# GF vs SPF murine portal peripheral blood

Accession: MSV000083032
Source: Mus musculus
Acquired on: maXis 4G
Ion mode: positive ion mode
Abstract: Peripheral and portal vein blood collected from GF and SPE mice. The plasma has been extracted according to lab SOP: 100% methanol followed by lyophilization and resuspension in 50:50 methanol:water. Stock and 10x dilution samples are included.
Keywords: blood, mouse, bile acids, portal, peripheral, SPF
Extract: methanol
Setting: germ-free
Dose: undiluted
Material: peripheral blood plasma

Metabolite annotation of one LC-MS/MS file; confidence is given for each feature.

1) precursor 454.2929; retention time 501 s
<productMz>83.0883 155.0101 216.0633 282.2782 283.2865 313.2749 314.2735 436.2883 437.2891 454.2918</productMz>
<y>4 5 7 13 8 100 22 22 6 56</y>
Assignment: [M+H]+ of LPE 16:0, C21H44NO7P (rule-based lipid annotation). Branching and the place of the chain on the backbone are not determined.
Assigned peaks: m/z 216.0633 C5H15NO6P+; m/z 313.2749 C19H37O3+; m/z 454.2918 C21H45NO7P+ precursor

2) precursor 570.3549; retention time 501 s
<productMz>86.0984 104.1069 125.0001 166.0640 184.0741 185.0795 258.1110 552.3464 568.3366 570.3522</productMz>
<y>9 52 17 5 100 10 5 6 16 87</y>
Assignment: LPC 22:5, C30H52NO7P, [M+H]+; lysophosphatidylcholine by its class-specific fragments.
Assigned peaks: m/z 104.1069 C5H14NO+; m/z 125.0001 C2H6O4P+; m/z 166.0640 C5H13NO3P+; m/z 184.0741 C5H15NO4P+; m/z 258.1110 C8H21NO6P+; m/z 552.3464 C30H51NO6P+; m/z 570.3522 C30H53NO7P+ precursor

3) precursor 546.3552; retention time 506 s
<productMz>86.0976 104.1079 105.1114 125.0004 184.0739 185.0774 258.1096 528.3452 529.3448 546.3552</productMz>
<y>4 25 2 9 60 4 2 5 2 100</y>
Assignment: Fragments are those of a lysophosphatidylcholine. Mass fits LPC 20:3, C28H52NO7P, as [M+H]+. The chain is known only by its carbons and double bonds.
Assigned peaks: m/z 86.0976 C5H12N+; m/z 104.1079 C5H14NO+; m/z 125.0004 C2H6O4P+; m/z 184.0739 C5H15NO4P+; m/z 528.3452 C28H51NO6P+; m/z 546.3552 C28H53NO7P+ precursor

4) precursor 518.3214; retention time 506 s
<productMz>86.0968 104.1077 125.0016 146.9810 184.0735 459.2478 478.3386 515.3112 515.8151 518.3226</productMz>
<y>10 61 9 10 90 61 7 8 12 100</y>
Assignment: The ion is C24H50NNaO7P+. Class: Glycerophospholipids.
Assigned peaks: m/z 86.0968 C5H12N+; m/z 104.1077 C5H14NO+; m/z 518.3226 C24H50NNaO7P+ precursor

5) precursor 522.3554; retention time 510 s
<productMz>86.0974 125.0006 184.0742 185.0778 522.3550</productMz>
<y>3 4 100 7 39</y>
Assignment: The ion is C26H53NO7P+. Class: Glycerophospholipids.
Assigned peaks: m/z 184.0742 C5H15NO4P+; m/z 522.3550 C26H53NO7P+ precursor

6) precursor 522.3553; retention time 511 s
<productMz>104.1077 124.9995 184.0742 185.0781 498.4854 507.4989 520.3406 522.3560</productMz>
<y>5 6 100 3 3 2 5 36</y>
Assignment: LPC 18:1, C26H52NO7P, [M+H]+; lysophosphatidylcholine by its class-specific fragments.
Assigned peaks: m/z 104.1077 C5H14NO+; m/z 124.9995 C2H6O4P+; m/z 184.0742 C5H15NO4P+; m/z 522.3560 C26H53NO7P+ precursor

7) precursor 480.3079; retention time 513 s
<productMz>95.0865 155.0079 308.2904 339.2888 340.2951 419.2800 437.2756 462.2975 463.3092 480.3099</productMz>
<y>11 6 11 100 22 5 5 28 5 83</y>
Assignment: LPE 18:1, C23H46NO7P, [M+H]+; lysophosphatidylethanolamine by its class-specific fragments.
Assigned peaks: m/z 95.0865 C7H11+; m/z 480.3099 C23H47NO7P+ precursor

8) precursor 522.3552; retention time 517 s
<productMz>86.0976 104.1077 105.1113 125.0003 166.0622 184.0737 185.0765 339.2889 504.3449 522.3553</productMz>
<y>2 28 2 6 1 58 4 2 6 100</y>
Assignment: Level 3: LPC 18:1 | C26H52NO7P | [M+H]+.
Assigned peaks: m/z 86.0976 C5H12N+; m/z 104.1077 C5H14NO+; m/z 125.0003 C2H6O4P+; m/z 184.0737 C5H15NO4P+; m/z 504.3449 C26H51NO6P+; m/z 522.3553 C26H53NO7P+ precursor

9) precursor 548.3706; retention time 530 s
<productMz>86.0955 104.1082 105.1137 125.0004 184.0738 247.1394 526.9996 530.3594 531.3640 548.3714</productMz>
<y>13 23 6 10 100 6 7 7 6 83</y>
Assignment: Level 3: LPC 20:2 | C28H54NO7P | [M+H]+.
Assigned peaks: m/z 104.1082 C5H14NO+; m/z 125.0004 C2H6O4P+; m/z 184.0738 C5H15NO4P+; m/z 548.3714 C28H55NO7P+ precursor

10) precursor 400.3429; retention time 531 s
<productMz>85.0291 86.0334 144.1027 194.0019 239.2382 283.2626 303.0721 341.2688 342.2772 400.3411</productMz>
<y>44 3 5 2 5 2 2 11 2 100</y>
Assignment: [M+H]+ of CAR 16:0, C23H45NO4 (rule-based lipid annotation).
Assigned peaks: m/z 85.0291 C4H5O2+; m/z 144.1027 C7H14NO2+; m/z 239.2382 C16H31O+; m/z 341.2688 C20H37O4+; m/z 400.3411 C23H46NO4+ precursor

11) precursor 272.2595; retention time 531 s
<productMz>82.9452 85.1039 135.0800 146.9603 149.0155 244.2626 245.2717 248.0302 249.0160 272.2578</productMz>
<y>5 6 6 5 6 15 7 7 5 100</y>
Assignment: No confident match or formula.

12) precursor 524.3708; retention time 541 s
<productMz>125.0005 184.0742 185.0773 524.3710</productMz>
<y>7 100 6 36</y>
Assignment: The ion is C26H55NO7P+. Class: Glycerophospholipids.
Assigned peaks: m/z 125.0005 C2H6O4P+; m/z 184.0742 C5H15NO4P+; m/z 524.3710 C26H55NO7P+ precursor

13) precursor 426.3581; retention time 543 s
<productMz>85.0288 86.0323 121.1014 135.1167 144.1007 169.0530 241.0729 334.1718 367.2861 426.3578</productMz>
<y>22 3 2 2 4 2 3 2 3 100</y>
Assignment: The ion is C25H48NO4+. Class: Fatty Acyls.
Assigned peaks: m/z 85.0288 C4H5O2+; m/z 121.1014 C9H13+; m/z 135.1167 C10H15+; m/z 367.2861 C22H39O4+; m/z 426.3578 C25H48NO4+ precursor

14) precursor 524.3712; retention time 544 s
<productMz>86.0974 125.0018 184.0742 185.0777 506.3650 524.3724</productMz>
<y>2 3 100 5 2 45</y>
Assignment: The ion is C26H55NO7P+. Class: Glycerophospholipids.
Assigned peaks: m/z 184.0742 C5H15NO4P+; m/z 524.3724 C26H55NO7P+ precursor

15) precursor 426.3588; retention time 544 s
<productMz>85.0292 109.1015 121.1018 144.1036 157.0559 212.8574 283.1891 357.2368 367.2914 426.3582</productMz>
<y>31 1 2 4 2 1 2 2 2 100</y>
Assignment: The ion is C25H48NO4+. Class: Fatty Acyls.
Assigned peaks: m/z 85.0292 C4H5O2+; m/z 109.1015 C8H13+; m/z 121.1018 C9H13+; m/z 144.1036 C7H14NO2+; m/z 426.3582 C25H48NO4+ precursor

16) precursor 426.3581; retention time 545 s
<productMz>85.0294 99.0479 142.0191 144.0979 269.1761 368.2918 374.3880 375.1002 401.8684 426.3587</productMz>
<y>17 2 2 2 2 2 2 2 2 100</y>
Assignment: The ion is C25H48NO4+. Class: Fatty Acyls.
Assigned peaks: m/z 85.0294 C4H5O2+; m/z 269.1761 C15H25O4+; m/z 426.3587 C25H48NO4+ precursor

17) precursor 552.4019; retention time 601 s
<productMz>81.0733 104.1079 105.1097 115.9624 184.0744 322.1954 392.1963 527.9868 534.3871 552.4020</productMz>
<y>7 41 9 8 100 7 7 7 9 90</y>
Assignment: Level 3: LPC 20:0 | C28H58NO7P | [M+H]+.
Assigned peaks: m/z 104.1079 C5H14NO+; m/z 184.0744 C5H15NO4P+; m/z 552.4020 C28H59NO7P+ precursor

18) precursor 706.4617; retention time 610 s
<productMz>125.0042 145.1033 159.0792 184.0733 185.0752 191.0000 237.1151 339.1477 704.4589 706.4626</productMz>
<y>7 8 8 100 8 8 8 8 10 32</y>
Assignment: Unknown.

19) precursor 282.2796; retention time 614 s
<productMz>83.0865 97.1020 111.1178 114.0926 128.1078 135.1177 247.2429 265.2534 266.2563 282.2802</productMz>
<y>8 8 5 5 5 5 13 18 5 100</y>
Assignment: The ion is C18H36NO+. Class: Fatty Acyls.
Assigned peaks: m/z 83.0865 C6H11+; m/z 97.1020 C7H13+; m/z 111.1178 C8H15+; m/z 114.0926 C6H12NO+; m/z 128.1078 C7H14NO+; m/z 135.1177 C10H15+; m/z 247.2429 C18H31+; m/z 265.2534 C18H33O+; m/z 282.2802 C18H36NO+ precursor

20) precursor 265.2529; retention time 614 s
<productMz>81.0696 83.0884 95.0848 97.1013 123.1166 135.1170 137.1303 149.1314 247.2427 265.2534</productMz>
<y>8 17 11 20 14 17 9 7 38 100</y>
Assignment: The ion is C18H33O+.
Assigned peaks: m/z 81.0696 C6H9+; m/z 97.1013 C7H13+; m/z 123.1166 C9H15+; m/z 135.1170 C10H15+; m/z 247.2427 C18H31+; m/z 265.2534 C18H33O+ precursor

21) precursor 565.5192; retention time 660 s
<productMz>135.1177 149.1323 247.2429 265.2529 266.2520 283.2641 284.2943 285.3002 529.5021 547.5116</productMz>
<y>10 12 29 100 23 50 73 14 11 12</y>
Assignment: The ion is C36H69O4+. Class: Fatty Acyls.
Assigned peaks: m/z 135.1177 C10H15+; m/z 149.1323 C11H17+; m/z 247.2429 C18H31+; m/z 265.2529 C18H33O+; m/z 283.2641 C18H35O2+; m/z 529.5021 C36H65O2+; m/z 547.5116 C36H67O3+

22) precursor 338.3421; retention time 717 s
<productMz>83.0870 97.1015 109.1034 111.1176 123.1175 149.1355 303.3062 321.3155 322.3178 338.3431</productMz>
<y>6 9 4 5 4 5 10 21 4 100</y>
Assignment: C22H44NO+; most likely C22H43NO as [M+H]+. No structure assigned. Class: Fatty Acyls.
Assigned peaks: m/z 97.1015 C7H13+; m/z 111.1176 C8H15+; m/z 123.1175 C9H15+; m/z 303.3062 C22H39+; m/z 321.3155 C22H41O+; m/z 338.3431 C22H44NO+ precursor

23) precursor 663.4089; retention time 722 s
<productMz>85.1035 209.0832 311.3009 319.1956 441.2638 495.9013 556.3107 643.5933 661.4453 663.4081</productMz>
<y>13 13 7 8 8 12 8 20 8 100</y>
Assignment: No annotation.

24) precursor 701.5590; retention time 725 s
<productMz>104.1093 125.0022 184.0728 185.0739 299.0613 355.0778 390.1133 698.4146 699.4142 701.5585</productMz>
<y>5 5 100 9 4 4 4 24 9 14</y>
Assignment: Fragments are those of a sphingomyelin. Mass fits SM 34:2;O2, C39H77N2O6P, as [M+H]+.

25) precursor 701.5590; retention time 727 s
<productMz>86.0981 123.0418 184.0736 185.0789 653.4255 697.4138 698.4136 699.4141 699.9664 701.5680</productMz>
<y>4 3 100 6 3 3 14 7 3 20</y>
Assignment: Fragments are those of a sphingomyelin. Mass fits SM 34:2;O2, C39H77N2O6P, as [M+H]+.
Assigned peaks: m/z 184.0736 C5H15NO4P+; m/z 701.5680 C39H78N2O6P+ precursor

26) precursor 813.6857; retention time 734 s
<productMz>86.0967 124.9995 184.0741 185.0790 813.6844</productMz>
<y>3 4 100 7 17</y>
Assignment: Fragments are those of a sphingomyelin. Mass fits SM 42:2;O2, C47H93N2O6P, as [M+H]+.
Assigned peaks: m/z 124.9995 C4HN2O3+; m/z 184.0741 C5H15NO4P+; m/z 813.6844 C47H94N2O6P+ precursor

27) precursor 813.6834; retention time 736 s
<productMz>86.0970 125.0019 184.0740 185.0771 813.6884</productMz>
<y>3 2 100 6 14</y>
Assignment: Fragments are those of a sphingomyelin. Mass fits SM 42:2;O2, C47H93N2O6P, as [M+H]+. Only the total of carbons and double bonds is known.
Assigned peaks: m/z 184.0740 C5H15NO4P+; m/z 813.6884 C47H94N2O6P+ precursor

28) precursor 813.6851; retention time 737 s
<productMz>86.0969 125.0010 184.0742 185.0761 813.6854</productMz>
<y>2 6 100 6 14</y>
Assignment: Lipid SM 42:2;O2 (C47H93N2O6P, [M+H]+); chains and positions are not fixed.
Assigned peaks: m/z 125.0010 C2H6O4P+; m/z 184.0742 C5H15NO4P+; m/z 813.6854 C47H94N2O6P+ precursor

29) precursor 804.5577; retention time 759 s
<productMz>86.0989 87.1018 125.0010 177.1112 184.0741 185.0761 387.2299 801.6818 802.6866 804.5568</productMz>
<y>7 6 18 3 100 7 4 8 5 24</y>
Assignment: [M+H]+ of PC 38:7, C46H78NO8P (rule-based lipid annotation). Sum composition; the individual chains are not resolved.
Assigned peaks: m/z 125.0010 C2H6O4P+; m/z 184.0741 C5H15NO4P+; m/z 387.2299 C20H36O5P+; m/z 804.5568 C46H79NO8P+ precursor

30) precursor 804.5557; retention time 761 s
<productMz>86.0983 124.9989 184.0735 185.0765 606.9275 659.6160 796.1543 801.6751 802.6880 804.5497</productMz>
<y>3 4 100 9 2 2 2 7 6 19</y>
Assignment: Level 3: PC 38:7 | C46H78NO8P | [M+H]+. Sum composition; the individual chains are not resolved.
Assigned peaks: m/z 184.0735 C5H15NO4P+; m/z 804.5497 C46H79NO8P+ precursor

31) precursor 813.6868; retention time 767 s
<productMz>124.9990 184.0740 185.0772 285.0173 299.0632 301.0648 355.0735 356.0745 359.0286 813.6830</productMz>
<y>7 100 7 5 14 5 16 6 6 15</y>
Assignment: Level 3: SM 42:2;O2 | C47H93N2O6P | [M+H]+.
Assigned peaks: m/z 124.9990 C4HN2O3+; m/z 184.0740 C5H15NO4P+; m/z 813.6830 C47H94N2O6P+ precursor

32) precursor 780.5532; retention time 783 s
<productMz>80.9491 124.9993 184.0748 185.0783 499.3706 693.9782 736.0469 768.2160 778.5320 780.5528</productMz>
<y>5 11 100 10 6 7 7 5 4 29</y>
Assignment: PC 36:5, C44H78NO8P, [M+H]+; phosphatidylcholine by its class-specific fragments.
Assigned peaks: m/z 184.0748 C5H15NO4P+; m/z 780.5528 C44H79NO8P+ precursor

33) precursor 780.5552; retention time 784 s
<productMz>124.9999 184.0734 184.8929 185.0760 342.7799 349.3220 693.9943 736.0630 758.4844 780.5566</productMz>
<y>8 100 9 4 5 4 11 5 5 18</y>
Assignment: PC 36:5, C44H78NO8P, [M+H]+; phosphatidylcholine by its class-specific fragments.
Assigned peaks: m/z 124.9999 C2H6O4P+; m/z 184.0734 C5H15NO4P+; m/z 780.5566 C44H79NO8P+ precursor
